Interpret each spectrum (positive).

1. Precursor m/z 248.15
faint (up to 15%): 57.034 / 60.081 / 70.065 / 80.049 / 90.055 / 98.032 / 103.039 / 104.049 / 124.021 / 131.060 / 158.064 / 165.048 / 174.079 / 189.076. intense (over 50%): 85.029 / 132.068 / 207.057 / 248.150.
CAR 4:0;O, C11H21NO5, [M+H]+; acylcarnitine by its class-specific fragments. Elutes at 572 s.
Peak assignments: 248.150 C11H22NO5+ (precursor); 189.076 C8H13O5+; 103.039 C4H7O3+; 90.055 C3H8NO2+; 85.029 C4H5O2+; 80.049 C5H6N+; 60.081 C3H10N+

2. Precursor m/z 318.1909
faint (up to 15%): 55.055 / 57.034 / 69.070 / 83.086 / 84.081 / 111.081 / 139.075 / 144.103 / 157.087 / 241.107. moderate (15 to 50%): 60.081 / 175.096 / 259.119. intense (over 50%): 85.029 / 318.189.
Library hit: Suberoyl-L-carnitine; C15H27NO6; [M+H]+; C[N+](C)(C)C(CCC(=O)[O-])OC(=O)CCCCCCC(=O)O. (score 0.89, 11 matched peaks). Elutes at 564 s.
Peak assignments: 318.189 C15H28NO6+ (precursor); 241.107 C12H17O5+; 175.096 C8H15O4+; 144.103 C7H14NO2+; 139.075 C8H11O2+; 111.081 C7H11O+; 85.029 C4H5O2+; 83.086 C6H11+; 69.070 C5H9+; 60.081 C3H10N+ protonated trimethylamine

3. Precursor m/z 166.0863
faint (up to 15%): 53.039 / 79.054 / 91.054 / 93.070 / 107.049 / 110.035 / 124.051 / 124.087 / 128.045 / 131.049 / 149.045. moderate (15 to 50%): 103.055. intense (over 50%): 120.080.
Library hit: Phenylalanine; C9H11NO2; [M+H]+; NC(Cc1ccccc1)C(=O)O. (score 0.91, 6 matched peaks). Elutes at 555 s.
Peak assignments: 120.080 C8H10N+ phenylalanine immonium; 107.049 C7H7O+; 103.055 C8H7+; 93.070 C7H9+; 91.054 C7H7+ benzyl/tropylium; 79.054 C6H7+; 53.039 C4H5+

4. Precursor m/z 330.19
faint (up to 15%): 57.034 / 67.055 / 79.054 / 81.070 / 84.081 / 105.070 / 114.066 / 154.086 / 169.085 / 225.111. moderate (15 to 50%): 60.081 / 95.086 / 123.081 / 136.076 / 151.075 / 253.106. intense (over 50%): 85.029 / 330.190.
Fragments are those of a acylcarnitine. Mass fits CAR 9:2;O2, C16H27NO6, as [M+H]+. Elutes at 549 s.
Peak assignments: 330.190 C16H28NO6+ (precursor); 169.085 C9H13O3+; 154.086 C8H12NO2+; 151.075 C9H11O2+; 136.076 C8H10NO+; 123.081 C8H11O+; 105.070 C8H9+; 95.086 C7H11+; 85.029 C4H5O2+; 81.070 C6H9+; 79.054 C6H7+; 67.055 C5H7+; 60.081 C3H10N+

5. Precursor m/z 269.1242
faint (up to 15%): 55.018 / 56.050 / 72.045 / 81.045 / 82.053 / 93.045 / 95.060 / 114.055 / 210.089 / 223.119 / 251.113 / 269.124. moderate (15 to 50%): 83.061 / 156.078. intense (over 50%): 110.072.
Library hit: N-Acetyl-L-carnosine; C11H16N4O4; [M+H]+; C(Cc1cnc[nH]1)(NC(=O)CCNC(C)=O)C(=O)O. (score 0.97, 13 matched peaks). Elutes at 551 s.
Peak assignments: 269.124 C11H17N4O4+ (precursor); 223.119 C10H15N4O2+; 156.078 C6H10N3O2+; 114.055 C5H8NO2+; 110.072 C5H8N3+ histidine immonium; 95.060 C5H7N2+; 93.045 C5H5N2+; 83.061 C4H7N2+; 81.045 C4H5N2+; 72.045 C3H6NO+; 56.050 C3H6N+; 55.018 C3H3O+

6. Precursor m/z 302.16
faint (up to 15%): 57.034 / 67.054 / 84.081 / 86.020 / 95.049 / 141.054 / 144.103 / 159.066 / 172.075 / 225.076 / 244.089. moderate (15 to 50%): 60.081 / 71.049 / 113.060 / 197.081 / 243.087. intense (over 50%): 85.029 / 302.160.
Level 3: CAR 7:2;O2 | C14H23NO6 | [M+H]+. The places of the oxygens and of any double bond are not determined. Elutes at 594 s.
Peak assignments: 302.160 C14H24NO6+ (precursor); 225.076 C11H13O5+; 197.081 C10H13O4+; 113.060 C6H9O2+; 85.029 C4H5O2+; 71.049 C4H7O+; 67.054 C5H7+; 60.081 C3H10N+; 57.034 C3H5O+

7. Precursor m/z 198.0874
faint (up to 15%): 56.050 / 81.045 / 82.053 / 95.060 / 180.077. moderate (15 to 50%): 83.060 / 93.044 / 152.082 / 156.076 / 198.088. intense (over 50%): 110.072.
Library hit: N-Acetylhistidine; C8H11N3O3; [M+H]+; CC(=O)NC(Cc1cnc[nH]1)C(=O)O. Stereochemistry is not determined. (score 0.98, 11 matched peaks). Elutes at 563 s.
Peak assignments: 198.088 C8H12N3O3+ (precursor); 180.077 C8H10N3O2+; 156.076 C6H10N3O2+; 152.082 C7H10N3O+; 110.072 C5H8N3+ histidine immonium; 95.060 C5H7N2+; 93.044 C5H5N2+; 83.060 C4H7N2+; 81.045 C4H5N2+; 56.050 C3H6N+

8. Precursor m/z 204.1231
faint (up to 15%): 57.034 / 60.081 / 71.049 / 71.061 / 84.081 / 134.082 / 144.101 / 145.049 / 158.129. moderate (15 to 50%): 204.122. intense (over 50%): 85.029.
Level 2: Acetylcarnitine | C9H17NO4 | [M+H]+ | CC(=O)OC(CC(=O)[O-])C[N+](C)(C)C. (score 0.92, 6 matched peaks). Elutes at 596 s.
Peak assignments: 204.122 C9H18NO4+ (precursor); 145.049 C6H9O4+; 144.101 C7H14NO2+; 85.029 C4H5O2+ acylcarnitine marker; 84.081 C5H10N+; 60.081 C3H10N+ protonated trimethylamine; 57.034 C3H5O+

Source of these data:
Organism or sample type: Homo sapiens
MS platform: Q Exactive
Sample metadata: material: urine; smoking: ExSmoker; clinical group: resistant hypertension patients; method: pHILIC, Q Exactive, positive mode MS/MS; extract: chloroform/methanol/water (1:3:1)
Title: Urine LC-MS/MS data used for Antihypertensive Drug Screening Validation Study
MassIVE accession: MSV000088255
